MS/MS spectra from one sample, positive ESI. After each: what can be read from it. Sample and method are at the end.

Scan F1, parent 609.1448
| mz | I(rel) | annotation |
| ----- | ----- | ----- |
| 153.0181 | 2 |  |
| 271.0599 | 100 | C15H11O5+ |
| 433.1129 | 14 | C21H21O10+ loss of C6H8O6 |
| 447.0922 | 7 | C21H19O11+ loss of C6H10O5 |
| 609.1431 | 5 | C27H29O16+ (precursor) |
Call: Ion C27H29O16+, likely [M+H]+ of C27H28O16; structure open. (p = 0.99). CE 27.5.
Possible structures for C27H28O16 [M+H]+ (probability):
O=C(O)C1OC(Oc2cc(O)c3c(=O)cc(-c4ccc(OC5OC(CO)C(O)C(O)C5O)cc4)oc3c2)C(O)C(O)C1O (in silico) 0.10
O=C(O)C1OC(Oc2ccc(-c3cc(=O)c4c(O)cc(OC5OC(CO)C(O)C(O)C5O)cc4o3)cc2)C(O)C(O)C1O (in silico) 0.06
not listed 0.84

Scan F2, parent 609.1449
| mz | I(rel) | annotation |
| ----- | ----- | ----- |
| 153.0182 | 3 |  |
| 271.0600 | 100 | C15H11O5+ |
| 447.0923 | 7 | C21H19O11+ loss of C6H10O5 |
| 609.1451 | 2 | C27H29O16+ (precursor) |
Call: Ion C27H29O16+, likely [M+H]+ of C27H28O16; structure open. (p = 0.98). CE 27.5.
Possible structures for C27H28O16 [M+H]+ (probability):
O=C(O)C1OC(Oc2cc(O)c3c(=O)cc(-c4ccc(OC5OC(CO)C(O)C(O)C5O)cc4)oc3c2)C(O)C(O)C1O (in silico) 0.10
O=C(O)C1OC(Oc2ccc(-c3cc(=O)c4c(O)cc(OC5OC(CO)C(O)C(O)C5O)cc4o3)cc2)C(O)C(O)C1O (in silico) 0.06
not listed 0.84

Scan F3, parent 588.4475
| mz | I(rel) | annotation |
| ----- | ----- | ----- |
| 57.0707 | 60 | C4H9+ |
| 67.0551 | 38 | C5H7+ |
| 71.0864 | 36 | C5H11+ |
| 79.0550 | 36 | C6H7+ |
| 81.0342 | 32 | C5H5O+ |
| 81.0705 | 45 | C6H9+ |
| 83.0860 | 37 | C6H11+ |
| 93.0705 | 31 | C7H9+ |
| 111.0443 | 32 | C6H7O2+ |
| 163.1121 | 35 | C11H15O+ |
| 241.1446 | 36 | C13H21O4+ |
| 313.2742 | 100 | C19H37O3+ |
| 521.3834 | 59 | C31H53O6+ loss of CH9NO2 |
| 553.4081 | 32 |  |
Call: Ion C32H62NO8+, likely [M+NH4]+ of C32H58O8; structure open. (p = 0.98). CE 27.5.

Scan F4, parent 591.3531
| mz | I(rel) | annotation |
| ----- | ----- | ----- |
| 55.0551 | 43 | C4H7+ |
| 67.0551 | 72 | C5H7+ |
| 79.0550 | 72 | C6H7+ |
| 81.0342 | 53 | C5H5O+ |
| 81.0706 | 100 | C6H9+ |
| 91.0548 | 66 | C7H7+ |
| 93.0704 | 70 | C7H9+ |
| 95.0497 | 46 | C6H7O+ |
| 105.0704 | 52 | C8H9+ |
| 107.0859 | 41 | C8H11+ |
| 119.0859 | 40 | C9H11+ |
| 291.1955 | 47 | C18H27O3+ |
| 573.3419 | 56 | C33H49O8+ loss of H2O |
| 591.3521 | 87 | C33H51O9+ (precursor) |
Call: Composition C33H51O9+; not identified further. (p = 0.93). CE 27.5.

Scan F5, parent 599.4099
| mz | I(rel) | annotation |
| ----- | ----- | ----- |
| 81.0707 | 31 | C6H9+ |
| 91.0549 | 26 | C7H7+ |
| 93.0706 | 37 | C7H9+ |
| 95.0860 | 25 | C7H11+ |
| 105.0703 | 41 | C8H9+ |
| 107.0859 | 28 | C8H11+ |
| 119.0859 | 33 | C9H11+ |
| 121.1015 | 40 | C9H13+ |
| 133.1012 | 25 | C10H13+ |
| 145.1012 | 31 | C11H13+ |
| 167.1068 | 50 | C10H15O2+ |
| 221.1535 | 35 | C14H21O2+ |
| 233.1542 | 23 | C15H21O2+ |
| 599.4133 | 100 | C40H55O4+ (precursor) |
Call: Composition C40H55O4+; not identified further. (p = 0.94). CE 27.5.

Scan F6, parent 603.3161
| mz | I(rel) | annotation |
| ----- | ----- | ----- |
| 55.0551 | 33 | C4H7+ |
| 67.0550 | 40 | C5H7+ |
| 79.0549 | 35 | C6H7+ |
| 81.0342 | 50 | C5H5O+ |
| 81.0706 | 54 | C6H9+ |
| 85.0290 | 29 | C4H5O2+ |
| 91.0548 | 44 | C7H7+ |
| 93.0704 | 36 | C7H9+ |
| 95.0498 | 53 | C6H7O+ |
| 105.0702 | 41 | C8H9+ |
| 301.1430 | 69 | C18H21O4+ |
| 543.2931 | 31 |  |
| 585.3069 | 97 | C33H45O9+ loss of H2O |
| 603.3177 | 100 | C33H47O10+ (precursor) |
Call: Tentative composition C33H47O10+. (p = 0.81). CE 27.5.

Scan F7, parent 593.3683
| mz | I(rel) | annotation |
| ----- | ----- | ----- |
| 55.0551 | 42 | C4H7+ |
| 67.0550 | 65 | C5H7+ |
| 79.0548 | 58 | C6H7+ |
| 81.0341 | 61 | C5H5O+ |
| 81.0705 | 100 | C6H9+ |
| 83.0862 | 37 | C6H11+ |
| 91.0546 | 48 | C7H7+ |
| 93.0703 | 41 | C7H9+ |
| 95.0496 | 41 | C6H7O+ |
| 105.0702 | 39 | C8H9+ |
| 119.0857 | 34 | C9H11+ |
| 211.1326 | 50 | C12H19O3+ |
| 291.1954 | 64 | C18H27O3+ |
| 575.3568 | 40 |  |
Call: Composition C33H53O9+; not identified further. (p = 0.93). CE 27.5.

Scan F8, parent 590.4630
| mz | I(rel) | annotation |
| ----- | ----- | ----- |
| 57.0707 | 34 | C4H9+ |
| 67.0550 | 19 | C5H7+ |
| 71.0863 | 23 | C5H11+ |
| 81.0342 | 53 | C5H5O+ |
| 81.0707 | 26 | C6H9+ |
| 83.0861 | 21 | C6H11+ |
| 85.1019 | 13 | C6H13+ |
| 91.0546 | 15 | C7H7+ |
| 95.0497 | 15 | C6H7O+ |
| 95.0860 | 18 | C7H11+ |
| 193.1224 | 22 | C12H17O2+ |
| 267.1590 | 100 | C15H23O4+ |
| 313.2736 | 99 | C19H37O3+ |
| 505.3897 | 73 | C31H53O5+ loss of CH11NO3 |
Call: Ion C32H64NO8+, likely [M+NH4]+ of C32H60O8; structure open. (p = 0.93). CE 27.5.

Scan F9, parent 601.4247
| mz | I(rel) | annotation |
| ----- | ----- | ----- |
| 81.0705 | 53 | C6H9+ |
| 91.0548 | 59 | C7H7+ |
| 93.0704 | 86 | C7H9+ |
| 95.0860 | 49 | C7H11+ |
| 105.0703 | 100 | C8H9+ |
| 107.0860 | 70 | C8H11+ |
| 119.0858 | 97 | C9H11+ |
| 121.1013 | 79 | C9H13+ |
| 133.1013 | 56 | C10H13+ |
| 145.1012 | 70 | C11H13+ |
| 157.1013 | 61 | C12H13+ |
| 167.1069 | 48 | C10H15O2+ |
| 221.1531 | 76 |  |
| 601.4248 | 48 | C40H57O4+ (precursor) |
Call: Composition C40H57O4+; not identified further. (p = 1.00). CE 27.5.

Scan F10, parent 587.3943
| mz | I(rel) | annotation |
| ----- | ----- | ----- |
| 67.0551 | 68 | C5H7+ |
| 79.0549 | 39 | C6H7+ |
| 81.0342 | 27 | C5H5O+ |
| 81.0706 | 49 | C6H9+ |
| 91.0549 | 27 | C7H7+ |
| 93.0705 | 46 | C7H9+ |
| 95.0497 | 48 | C6H7O+ |
| 95.0861 | 33 | C7H11+ |
| 107.0859 | 23 | C8H11+ |
| 123.0443 | 44 | C7H7O2+ |
| 235.1329 | 66 | C14H19O3+ |
| 309.1699 | 53 | C17H25O5+ |
| 335.2582 | 100 | C21H35O3+ |
| 569.3845 | 65 | C35H53O6+ loss of H2O |
Call: Composition C35H55O7+; not identified further. (p = 0.97). CE 27.5.

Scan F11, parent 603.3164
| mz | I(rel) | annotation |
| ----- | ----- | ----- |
| 55.0551 | 30 | C4H7+ |
| 67.0550 | 38 | C5H7+ |
| 79.0550 | 39 | C6H7+ |
| 81.0342 | 53 | C5H5O+ |
| 81.0706 | 39 | C6H9+ |
| 91.0548 | 40 | C7H7+ |
| 93.0705 | 26 | C7H9+ |
| 95.0496 | 44 | C6H7O+ |
| 105.0702 | 30 | C8H9+ |
| 173.0598 | 33 | C11H9O2+ |
| 301.1434 | 72 | C18H21O4+ |
| 567.2964 | 25 | C33H43O8+ loss of 2 H2O |
| 585.3057 | 98 | C33H45O9+ loss of H2O |
| 603.3162 | 100 | C33H47O10+ (precursor) |
Call: Tentative composition C33H47O10+. (p = 0.81). CE 27.5.

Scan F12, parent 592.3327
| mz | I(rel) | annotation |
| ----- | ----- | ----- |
| 69.0707 | 25 | C5H9+ |
| 73.0292 | 37 | C3H5O2+ |
| 85.0291 | 26 | C4H5O2+ |
| 86.0607 | 47 | C4H8NO+ |
| 116.1073 | 87 | C6H14NO+ |
| 142.0864 | 23 | C7H12NO2+ |
| 212.1646 | 85 | C12H22NO2+ |
| 230.1750 | 29 | C12H24NO3+ |
| 262.2535 | 26 | C18H32N+ |
| 280.2638 | 56 | C18H34NO+ |
| 298.2741 | 100 | C18H36NO2+ |
| 316.2121 | 86 | C16H30NO5+ |
| 460.3275 | 26 | C24H46NO7+ loss of C4H4O5 |
| 478.2654 | 26 | C22H40NO10+ loss of C6H10O2 |
Call: Composition C28H50NO12+; not identified further. (p = 0.94). CE 27.5.

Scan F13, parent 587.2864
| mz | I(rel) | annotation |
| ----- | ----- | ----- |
| 86.0970 | 16 | C5H12N+ |
| 103.0546 | 7 | C8H7+ |
| 120.0810 | 100 | C8H10N+ |
| 282.1129 | 3 |  |
| 299.1390 | 13 | C17H19N2O3+ |
| 367.2026 | 4 |  |
| 440.2187 | 3 |  |
| 446.2074 | 9 | C26H28N3O4+ loss of C7H11NO2 |
| 457.1759 | 14 | C27H25N2O5+ loss of C6H14N2O |
| 474.2030 | 5 | C27H28N3O5+ loss of C6H11NO |
| 502.1976 | 8 | C28H28N3O6+ loss of C5H11N |
| 543.2978 | 3 |  |
| 559.2914 | 16 | C32H39N4O5+ loss of CO |
| 587.2866 | 24 | C33H39N4O6+ (precursor) |
Call: Ion C33H39N4O6+, likely [M+H]+ of C33H38N4O6; structure open. (p = 0.97). CE 27.5.

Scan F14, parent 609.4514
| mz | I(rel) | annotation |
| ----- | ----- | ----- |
| 67.0551 | 64 | C5H7+ |
| 79.0549 | 60 | C6H7+ |
| 81.0706 | 62 | C6H9+ |
| 91.0548 | 63 | C7H7+ |
| 93.0704 | 66 | C7H9+ |
| 95.0861 | 44 | C7H11+ |
| 105.0703 | 61 | C8H9+ |
| 107.0859 | 32 | C8H11+ |
| 119.0858 | 44 | C9H11+ |
| 131.0858 | 30 | C10H11+ |
| 133.1013 | 34 | C10H13+ |
| 219.1744 | 56 | C15H23O+ |
| 275.2006 | 53 | C18H27O2+ |
| 609.4509 | 100 | C39H61O5+ (precursor) |
Call: Composition C39H61O5+; not identified further. (p = 0.93). CE 27.5.

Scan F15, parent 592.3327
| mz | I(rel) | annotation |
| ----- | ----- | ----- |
| 69.0706 | 16 | C5H9+ |
| 86.0606 | 44 | C4H8NO+ |
| 96.0813 | 12 | C6H10N+ |
| 116.1072 | 57 | C6H14NO+ |
| 142.0863 | 26 | C7H12NO2+ |
| 212.1644 | 100 | C12H22NO2+ |
| 230.1750 | 21 | C12H24NO3+ |
| 244.1544 | 13 | C12H22NO4+ |
| 374.2171 | 40 | C18H32NO7+ |
| 392.2276 | 23 | C18H34NO8+ |
| 412.2687 | 12 | C22H38NO6+ loss of C6H12O6 |
| 430.2803 | 29 | C22H40NO7+ loss of C6H10O5 |
| 574.3218 | 22 | C28H48NO11+ loss of H2O |
| 592.3351 | 20 | C28H50NO12+ (precursor) |
Call: Composition C28H50NO12+; not identified further. (p = 0.94). CE 27.5.

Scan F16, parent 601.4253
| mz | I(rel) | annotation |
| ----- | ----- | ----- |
| 67.0551 | 49 | C5H7+ |
| 81.0706 | 68 | C6H9+ |
| 91.0548 | 58 | C7H7+ |
| 93.0704 | 66 | C7H9+ |
| 105.0703 | 97 | C8H9+ |
| 107.0861 | 75 | C8H11+ |
| 119.0859 | 100 | C9H11+ |
| 121.1015 | 82 | C9H13+ |
| 133.1013 | 61 | C10H13+ |
| 143.0856 | 50 | C11H11+ |
| 145.1013 | 84 | C11H13+ |
| 157.1015 | 62 | C12H13+ |
| 167.1070 | 66 | C10H15O2+ |
| 601.4290 | 55 | C40H57O4+ (precursor) |
Call: Composition C40H57O4+; not identified further. Likely class: Prenol lipids. (p = 0.99). CE 27.5.

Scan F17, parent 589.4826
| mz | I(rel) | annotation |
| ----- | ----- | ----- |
| 57.0708 | 46 | C4H9+ |
| 67.0551 | 40 | C5H7+ |
| 71.0864 | 39 | C5H11+ |
| 81.0706 | 50 | C6H9+ |
| 91.0548 | 46 | C7H7+ |
| 95.0861 | 46 | C7H11+ |
| 105.0703 | 54 | C8H9+ |
| 119.0858 | 46 | C9H11+ |
| 133.1012 | 42 | C10H13+ |
| 147.1168 | 46 | C11H15+ |
| 241.1953 | 37 | C18H25+ |
| 259.2058 | 93 | C18H27O+ |
| 313.2737 | 100 | C19H37O3+ |
| 333.2422 | 53 | C21H33O3+ |
Call: Ion C37H65O5+, likely [M+H]+ of C37H64O5; structure open. Likely class: Glycerolipids. (p = 0.92). CE 27.5.

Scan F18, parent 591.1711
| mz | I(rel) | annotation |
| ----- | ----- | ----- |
| 138.0913 | 2 |  |
| 153.0183 | 9 | C7H5O4+ |
| 271.0601 | 100 | C15H11O5+ |
| 272.0633 | 3 |  |
| 297.0396 | 6 | C16H9O6+ |
| 298.0471 | 4 |  |
| 299.0550 | 2 |  |
| 310.0472 | 7 |  |
| 311.0550 | 25 | C17H11O6+ |
| 323.0558 | 2 |  |
| 339.0863 | 52 | C19H15O6+ |
| 383.1126 | 9 | C21H19O7+ |
| 415.1390 | 33 | C22H23O8+ loss of C6H8O6 |
| 591.1641 | 6 |  |
Call: Tentative composition C28H31O14+. (p = 0.78). CE 27.5.

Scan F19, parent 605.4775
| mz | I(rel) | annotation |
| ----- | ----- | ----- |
| 57.0708 | 52 | C4H9+ |
| 67.0550 | 62 | C5H7+ |
| 71.0863 | 36 | C5H11+ |
| 79.0549 | 41 | C6H7+ |
| 81.0706 | 86 | C6H9+ |
| 91.0548 | 39 | C7H7+ |
| 95.0861 | 57 | C7H11+ |
| 105.0702 | 39 | C8H9+ |
| 107.0859 | 46 | C8H11+ |
| 275.2007 | 100 | C18H27O2+ |
| 313.2736 | 67 | C19H37O3+ |
| 349.2375 | 49 | C21H33O4+ |
| 587.4682 | 42 | C37H63O5+ loss of H2O |
| 605.4846 | 46 | C37H65O6+ (precursor) |
Call: Composition C37H65O6+; not identified further. (p = 0.94). CE 27.5.

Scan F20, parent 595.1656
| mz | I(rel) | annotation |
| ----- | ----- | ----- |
| 283.0600 | 46 | C16H11O5+ |
| 313.0706 | 66 | C17H13O6+ |
| 325.0706 | 47 | C18H13O6+ |
| 337.0706 | 45 | C19H13O6+ |
| 355.0813 | 51 | C19H15O7+ |
| 367.0807 | 42 | C20H15O7+ |
| 379.0810 | 38 |  |
| 409.0915 | 50 |  |
| 421.0921 | 34 |  |
| 433.1136 | 100 | C21H21O10+ loss of C6H10O5 |
| 439.1024 | 51 |  |
| 457.1131 | 67 | C23H21O10+ loss of C4H10O5 |
| 541.1340 | 53 | C27H25O12+ loss of 3 H2O |
| 559.1445 | 38 | C27H27O13+ loss of 2 H2O |
Call: Composition C27H31O15+; not identified further. (p = 1.00). CE 27.5.

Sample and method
Organism listed for the study: Causonis japonica
Acquired on: Q Exactive
Title: Reference metabolome of Causonis japonica, several tissues, redundant spectra removed
